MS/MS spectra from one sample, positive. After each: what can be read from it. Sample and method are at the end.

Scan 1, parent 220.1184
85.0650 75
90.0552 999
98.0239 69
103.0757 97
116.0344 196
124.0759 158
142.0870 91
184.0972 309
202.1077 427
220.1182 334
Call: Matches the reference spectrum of pantothenic acid. Formula C9H17NO5, ion [M+H]+, structure OC(=O)CCNC(=O)C(O)C(C)(C)CO. RT = 0.7 min.
Peak assignments: 220.1182 C9H18NO5+ (precursor); 202.1077 C9H16NO4+; 184.0972 C9H14NO3+; 142.0870 C7H12NO2+; 124.0759 C7H10NO+; 116.0344 C4H6NO3+; 103.0757 C5H11O2+; 98.0239 C4H4NO2+; 90.0552 C3H8NO2+; 85.0650 C5H9O+

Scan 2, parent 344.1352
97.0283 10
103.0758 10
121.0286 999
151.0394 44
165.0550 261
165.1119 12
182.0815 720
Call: The ion is C15H22NO8+. RT = 0.7 min.
Peak assignments: 182.0815 C9H12NO3+; 165.0550 C9H9O3+; 151.0394 C8H7O3+; 121.0286 C7H5O2+

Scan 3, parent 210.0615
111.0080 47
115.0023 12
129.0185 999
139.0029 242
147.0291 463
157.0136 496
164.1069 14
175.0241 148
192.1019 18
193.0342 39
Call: C6H8O7, seen as [M+NH4]+. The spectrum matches Citric acid, O=C(O)CC(O)(CC(=O)O)C(=O)O (MSI level 2). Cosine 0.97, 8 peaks. RT = 0.8 min.
Peak assignments: 193.0342 C6H9O7+; 175.0241 C6H7O6+; 157.0136 C6H5O5+; 147.0291 C5H7O5+; 129.0185 C5H5O4+; 115.0023 C4H3O4+; 111.0080 C5H3O3+

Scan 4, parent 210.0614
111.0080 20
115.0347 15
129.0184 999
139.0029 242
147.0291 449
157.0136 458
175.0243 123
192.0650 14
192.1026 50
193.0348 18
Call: [M+NH4]+ of Citric acid (C6H8O7); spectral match. O=C(O)CC(O)(CC(=O)O)C(=O)O Regioisomers cannot be ruled out by MS2. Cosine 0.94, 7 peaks. RT = 0.9 min.
Peak assignments: 193.0348 C6H9O7+; 175.0243 C6H7O6+; 157.0136 C6H5O5+; 147.0291 C5H7O5+; 129.0184 C5H5O4+; 111.0080 C5H3O3+

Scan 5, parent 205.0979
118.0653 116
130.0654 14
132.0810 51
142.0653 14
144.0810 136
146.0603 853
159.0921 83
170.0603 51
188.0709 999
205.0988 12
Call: C11H12N2O2, seen as [M+H]+. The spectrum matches Tryptophan, NC(Cc1c[nH]c2ccccc12)C(=O)O (MSI level 2). The spectrum does not separate it from O=C(O)CNCc1c[nH]c2ccccc12. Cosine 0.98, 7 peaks. RT = 1.0 min.
Peak assignments: 205.0988 C11H13N2O2+ (precursor); 188.0709 C11H10NO2+; 170.0603 C11H8NO+; 159.0921 C10H11N2+; 146.0603 C9H8NO+; 144.0810 C10H10N+; 142.0653 C10H8N+; 132.0810 C9H10N+; 130.0654 C9H8N+; 118.0653 C8H8N+

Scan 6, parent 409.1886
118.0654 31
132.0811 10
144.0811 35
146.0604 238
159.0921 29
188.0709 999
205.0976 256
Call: The ion is C22H25N4O4+. RT = 1.0 min.
Peak assignments: 205.0976 C11H13N2O2+; 188.0709 C11H10NO2+; 146.0604 C9H8NO+
Chance of each structure for C11H12N2O2 [2M+H]+: Tryptophan, NC(Cc1c[nH]c2ccccc12)C(=O)O (30%); other (70%)

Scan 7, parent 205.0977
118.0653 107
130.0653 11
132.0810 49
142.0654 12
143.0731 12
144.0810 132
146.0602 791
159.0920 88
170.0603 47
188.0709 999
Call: Neutral formula C11H12N2O2 ([M+H]+); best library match Tryptophan, SMILES c12ccccc1c(CC(N)C(=O)O)c[nH]2. Ambiguous: O=C(O)CNCc1c[nH]c2ccccc12 fits too. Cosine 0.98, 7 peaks. RT = 1.1 min.
Peak assignments: 188.0709 C11H10NO2+; 170.0603 C11H8NO+; 159.0920 C10H11N2+; 146.0602 C9H8NO+; 144.0810 C10H10N+; 142.0654 C10H8N+; 132.0810 C9H10N+; 130.0653 C9H8N+; 118.0653 C8H8N+

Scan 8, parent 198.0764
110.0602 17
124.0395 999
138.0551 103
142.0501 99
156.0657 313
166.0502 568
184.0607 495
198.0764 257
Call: The ion is C9H12NO4+. RT = 1.1 min.
Peak assignments: 198.0764 C9H12NO4+ (precursor); 184.0607 C8H10NO4+; 166.0502 C8H8NO3+; 156.0657 C7H10NO3+; 142.0501 C6H8NO3+; 138.0551 C7H8NO2+; 124.0395 C6H6NO2+

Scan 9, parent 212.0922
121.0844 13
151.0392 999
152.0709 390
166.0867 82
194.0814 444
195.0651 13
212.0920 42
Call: Likely formula C10H13NO4 ([M+H]+, ion C10H14NO4+). RT = 1.1 min.
Peak assignments: 212.0920 C10H14NO4+ (precursor); 194.0814 C10H12NO3+; 166.0867 C9H12NO2+; 152.0709 C8H10NO2+; 151.0392 C8H7O3+
Chance of each structure for C10H13NO4 [M+H]+: 2-aminoethyl 4-hydroxy-3-methoxybenzoate, COc1cc(C(=O)OCCN)ccc1O (20%); COc1ccc(O)c(C(=O)OCCN)c1 (in silico) (11%); other (69%)

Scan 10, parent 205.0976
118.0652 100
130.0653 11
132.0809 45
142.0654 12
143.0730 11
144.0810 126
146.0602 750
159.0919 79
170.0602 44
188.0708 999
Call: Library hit: Tryptophan; C11H12N2O2; [M+H]+; NC(Cc1c[nH]c2ccccc12)C(=O)O. The isomer O=C(O)CNCc1c[nH]c2ccccc12 fits about as well. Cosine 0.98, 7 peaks. RT = 1.1 min.
Peak assignments: 188.0708 C11H10NO2+; 170.0602 C11H8NO+; 159.0919 C10H11N2+; 146.0602 C9H8NO+; 144.0810 C10H10N+; 142.0654 C10H8N+; 132.0809 C9H10N+; 130.0653 C9H8N+; 118.0652 C8H8N+

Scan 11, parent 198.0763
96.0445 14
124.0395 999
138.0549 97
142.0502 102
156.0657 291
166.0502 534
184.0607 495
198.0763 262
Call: The ion is C9H12NO4+. RT = 1.2 min.
Peak assignments: 198.0763 C9H12NO4+ (precursor); 184.0607 C8H10NO4+; 166.0502 C8H8NO3+; 156.0657 C7H10NO3+; 142.0502 C6H8NO3+; 138.0549 C7H8NO2+; 124.0395 C6H6NO2+

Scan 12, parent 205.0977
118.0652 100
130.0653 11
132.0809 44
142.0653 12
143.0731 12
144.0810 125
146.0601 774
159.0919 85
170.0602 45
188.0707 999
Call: C11H12N2O2, seen as [M+H]+. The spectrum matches Tryptophan, NC(Cc1c[nH]c2ccccc12)C(=O)O (MSI level 2). Could also be O=C(O)CNCc1c[nH]c2ccccc12. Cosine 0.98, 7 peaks. RT = 1.2 min.
Peak assignments: 188.0707 C11H10NO2+; 170.0602 C11H8NO+; 159.0919 C10H11N2+; 146.0601 C9H8NO+; 144.0810 C10H10N+; 142.0653 C10H8N+; 132.0809 C9H10N+; 130.0653 C9H8N+; 118.0652 C8H8N+

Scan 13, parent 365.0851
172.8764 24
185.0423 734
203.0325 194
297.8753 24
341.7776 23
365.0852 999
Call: The ion is C15H18NaO9+. RT = 1.3 min.
Peak assignments: 365.0852 C15H18NaO9+ (precursor); 203.0325 C9H8NaO4+; 185.0423 C6H10NaO5+
Chance of each structure for C15H18O9 [M+Na]+: Caffeic acid 3-glucoside, O=C(O)C=Cc1ccc(O)c(OC2OC(CO)C(O)C(O)C2O)c1 (24%); Glucocaffeic acid, O=C(O)C=Cc1ccc(OC2OC(CO)C(O)C(O)C2O)c(O)c1 (6%); O=C(O)C(=Cc1ccc(O)cc1)OC1OC(CO)C(O)C(O)C1O (4%); CC(=O)OC(=O)c1ccccc1OC1OC(CO)C(O)C(O)C1O (3%); other (63%)

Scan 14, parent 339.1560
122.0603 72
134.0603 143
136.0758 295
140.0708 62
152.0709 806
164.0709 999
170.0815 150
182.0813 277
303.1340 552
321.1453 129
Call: The ion is C16H23N2O6+. RT = 1.3 min.
Peak assignments: 321.1453 C16H21N2O5+; 303.1340 C16H19N2O4+; 182.0813 C9H12NO3+; 170.0815 C8H12NO3+; 164.0709 C9H10NO2+; 152.0709 C8H10NO2+; 140.0708 C7H10NO2+; 136.0758 C8H10NO+; 134.0603 C8H8NO+; 122.0603 C7H8NO+

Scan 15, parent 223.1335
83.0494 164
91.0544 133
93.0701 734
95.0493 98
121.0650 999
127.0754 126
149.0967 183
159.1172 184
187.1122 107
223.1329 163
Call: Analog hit: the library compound | CC(=O)CCCCC(=O)CCCCC(=O)O | [M+H-H2O]+ | delta +12.0000 | +C. That gives C13H19O3+. The formula is firmer than the structure. RT = 1.3 min.
Peak assignments: 223.1329 C13H19O3+ (precursor); 187.1122 C13H15O+; 159.1172 C12H15+; 127.0754 C7H11O2+; 121.0650 C8H9O+; 95.0493 C6H7O+; 93.0701 C7H9+; 91.0544 C7H7+; 83.0494 C5H7O+

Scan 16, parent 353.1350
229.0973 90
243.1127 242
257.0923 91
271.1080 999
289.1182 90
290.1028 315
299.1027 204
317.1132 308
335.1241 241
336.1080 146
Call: Likely formula C16H20N2O7 ([M+H]+, ion C16H21N2O7+). RT = 1.3 min.
Peak assignments: 336.1080 C16H18NO7+; 335.1241 C16H19N2O6+; 317.1132 C16H17N2O5+; 299.1027 C16H15N2O4+; 290.1028 C15H16NO5+; 289.1182 C15H17N2O4+; 271.1080 C15H15N2O3+; 257.0923 C14H13N2O3+; 243.1127 C14H15N2O2+; 229.0973 C13H13N2O2+

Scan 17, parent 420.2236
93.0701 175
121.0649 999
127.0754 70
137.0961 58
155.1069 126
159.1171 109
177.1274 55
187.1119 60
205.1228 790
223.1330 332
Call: Likely formula C19H30O9 ([M+NH4]+, ion C19H34NO9+). RT = 1.4 min.
Peak assignments: 223.1330 C13H19O3+; 205.1228 C13H17O2+; 187.1119 C13H15O+; 177.1274 C12H17O+; 159.1171 C12H15+; 155.1069 C9H15O2+; 137.0961 C9H13O+; 127.0754 C7H11O2+; 121.0649 C8H9O+; 93.0701 C7H9+

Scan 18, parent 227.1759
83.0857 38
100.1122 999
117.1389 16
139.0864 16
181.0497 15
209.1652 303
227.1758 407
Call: The ion is C12H23N2O2+. RT = 1.4 min.
Peak assignments: 227.1758 C12H23N2O2+ (precursor); 209.1652 C12H21N2O+; 100.1122 C6H14N+

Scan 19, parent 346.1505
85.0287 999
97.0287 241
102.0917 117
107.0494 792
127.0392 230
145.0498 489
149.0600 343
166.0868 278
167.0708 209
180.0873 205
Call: The ion is C15H24NO8+. Class: Organooxygen compounds. RT = 1.4 min.
Peak assignments: 180.0873 C6H14NO5+; 167.0708 C9H11O3+; 166.0868 C9H12NO2+; 149.0600 C9H9O2+; 145.0498 C6H9O4+; 127.0392 C6H7O3+; 107.0494 C7H7O+; 97.0287 C5H5O2+; 85.0287 C4H5O2+

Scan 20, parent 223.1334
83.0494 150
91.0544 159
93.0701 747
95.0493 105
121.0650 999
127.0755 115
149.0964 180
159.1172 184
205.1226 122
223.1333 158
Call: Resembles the [M+H-H2O]+ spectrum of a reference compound (CC(=O)CCCCC(=O)CCCCC(=O)O, m/z 211.1329); the precursor differs by +C. That gives C13H19O3+. Treat the relationship as a lead only. May be an in-source fragment of scan 17. RT = 1.4 min.
Peak assignments: 223.1333 C13H19O3+ (precursor); 205.1226 C13H17O2+; 159.1172 C12H15+; 127.0755 C7H11O2+; 121.0650 C8H9O+; 95.0493 C6H7O+; 93.0701 C7H9+; 91.0544 C7H7+; 83.0494 C5H7O+

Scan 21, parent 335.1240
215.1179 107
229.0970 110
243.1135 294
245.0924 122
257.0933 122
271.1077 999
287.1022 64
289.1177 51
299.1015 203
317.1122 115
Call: The ion is C16H19N2O6+. RT = 1.4 min.
Peak assignments: 289.1177 C15H17N2O4+; 287.1022 C15H15N2O4+; 271.1077 C15H15N2O3+; 257.0933 C14H13N2O3+; 245.0924 C13H13N2O3+; 243.1135 C14H15N2O2+; 229.0970 C13H13N2O2+; 215.1179 C13H15N2O+

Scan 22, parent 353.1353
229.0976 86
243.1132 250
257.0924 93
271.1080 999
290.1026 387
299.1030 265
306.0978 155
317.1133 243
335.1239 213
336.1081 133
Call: Likely formula C16H20N2O7 ([M+H]+, ion C16H21N2O7+). RT = 1.4 min.
Peak assignments: 336.1081 C16H18NO7+; 335.1239 C16H19N2O6+; 317.1133 C16H17N2O5+; 306.0978 C15H16NO6+; 299.1030 C16H15N2O4+; 290.1026 C15H16NO5+; 271.1080 C15H15N2O3+; 257.0924 C14H13N2O3+; 243.1132 C14H15N2O2+; 229.0976 C13H13N2O2+

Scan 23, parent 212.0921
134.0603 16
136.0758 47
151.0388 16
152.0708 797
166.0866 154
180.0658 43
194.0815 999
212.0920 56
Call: The ion is C10H14NO4+. RT = 1.4 min.
Peak assignments: 212.0920 C10H14NO4+ (precursor); 194.0815 C10H12NO3+; 180.0658 C9H10NO3+; 166.0866 C9H12NO2+; 152.0708 C8H10NO2+; 136.0758 C8H10NO+

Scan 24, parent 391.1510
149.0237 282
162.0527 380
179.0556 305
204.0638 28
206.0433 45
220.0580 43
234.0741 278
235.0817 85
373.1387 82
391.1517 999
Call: Formula only (level 4): C19H22N2O7, [M+H]+. RT = 1.5 min.
Peak assignments: 391.1517 C19H23N2O7+ (precursor); 373.1387 C19H21N2O6+; 235.0817 C9H15O7+; 179.0556 C6H11O6+; 149.0237 C8H5O3+

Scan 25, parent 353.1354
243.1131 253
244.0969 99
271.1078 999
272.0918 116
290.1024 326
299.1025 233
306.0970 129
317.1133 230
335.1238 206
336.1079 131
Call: Likely formula C16H20N2O7 ([M+H]+, ion C16H21N2O7+). RT = 1.5 min.
Peak assignments: 336.1079 C16H18NO7+; 335.1238 C16H19N2O6+; 317.1133 C16H17N2O5+; 306.0970 C15H16NO6+; 299.1025 C16H15N2O4+; 290.1024 C15H16NO5+; 272.0918 C15H14NO4+; 271.1078 C15H15N2O3+; 244.0969 C14H14NO3+; 243.1131 C14H15N2O2+

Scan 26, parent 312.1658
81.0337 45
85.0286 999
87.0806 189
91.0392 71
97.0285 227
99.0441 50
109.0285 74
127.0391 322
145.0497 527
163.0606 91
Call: Likely formula C12H22O8 ([M+NH4]+, ion C12H26NO8+). RT = 1.5 min.
Peak assignments: 163.0606 C6H11O5+; 145.0497 C6H9O4+; 127.0391 C6H7O3+; 109.0285 C6H5O2+; 99.0441 C5H7O2+; 97.0285 C5H5O2+; 91.0392 C3H7O3+; 87.0806 C5H11O+; 85.0286 C4H5O2+; 81.0337 C5H5O+

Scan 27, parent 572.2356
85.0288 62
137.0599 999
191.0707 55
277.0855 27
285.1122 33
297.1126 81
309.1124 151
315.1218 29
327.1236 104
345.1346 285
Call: Likely formula C26H34O13 ([M+NH4]+, ion C26H38NO13+). RT = 1.6 min.
Peak assignments: 345.1346 C19H21O6+; 309.1124 C19H17O4+; 297.1126 C18H17O4+; 191.0707 C11H11O3+; 137.0599 C8H9O2+; 85.0288 C4H5O2+
Chance of each structure for C26H34O13 [M+NH4]+: COc1cc(C2OCC(O)(Cc3ccc(OC4OC(CO)C(O)C(O)C4O)c(OC)c3)C2(O)CO)ccc1O (6%); COc1cc(CC2(O)COC(c3ccc(OC4OC(CO)C(O)C(O)C4O)c(OC)c3)C2(O)CO)ccc1O (4%); other (90%)

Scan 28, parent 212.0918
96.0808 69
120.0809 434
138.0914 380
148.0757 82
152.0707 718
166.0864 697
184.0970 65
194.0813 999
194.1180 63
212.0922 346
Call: The ion is C10H14NO4+. RT = 1.6 min.
Peak assignments: 212.0922 C10H14NO4+ (precursor); 194.0813 C10H12NO3+; 184.0970 C9H14NO3+; 166.0864 C9H12NO2+; 152.0707 C8H10NO2+; 148.0757 C9H10NO+; 138.0914 C8H12NO+; 120.0809 C8H10N+; 96.0808 C6H10N+

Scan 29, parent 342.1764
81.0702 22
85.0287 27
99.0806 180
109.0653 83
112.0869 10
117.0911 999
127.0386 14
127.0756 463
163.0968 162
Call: Likely formula C13H24O9 ([M+NH4]+, ion C13H28NO9+). Class: Fatty Acyls. RT = 1.7 min.
Peak assignments: 163.0968 C7H15O4+; 127.0756 C7H11O2+; 117.0911 C6H13O2+; 109.0653 C7H9O+; 99.0806 C6H11O+

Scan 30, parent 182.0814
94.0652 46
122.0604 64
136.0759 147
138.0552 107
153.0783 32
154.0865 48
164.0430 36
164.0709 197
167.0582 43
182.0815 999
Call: The ion is C9H12NO3+. RT = 1.7 min.
Peak assignments: 182.0815 C9H12NO3+ (precursor); 167.0582 C8H9NO3+•; 164.0709 C9H10NO2+; 154.0865 C8H12NO2+; 153.0783 C8H11NO2+•; 138.0552 C7H8NO2+; 136.0759 C8H10NO+; 122.0604 C7H8NO+; 94.0652 C6H8N+

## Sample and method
Organism: Cucumis melo (melon)
Acquired on: Q Exactive
Study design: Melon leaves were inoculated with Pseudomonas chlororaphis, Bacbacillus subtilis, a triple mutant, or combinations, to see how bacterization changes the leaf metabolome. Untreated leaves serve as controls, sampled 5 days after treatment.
Sample metadata: treatment: co-inoculation Pseudomonas chlororaphis 1606 + Bacillus subtilis 3610; material: leaves; time: 5 days
Title: bacterized leaves
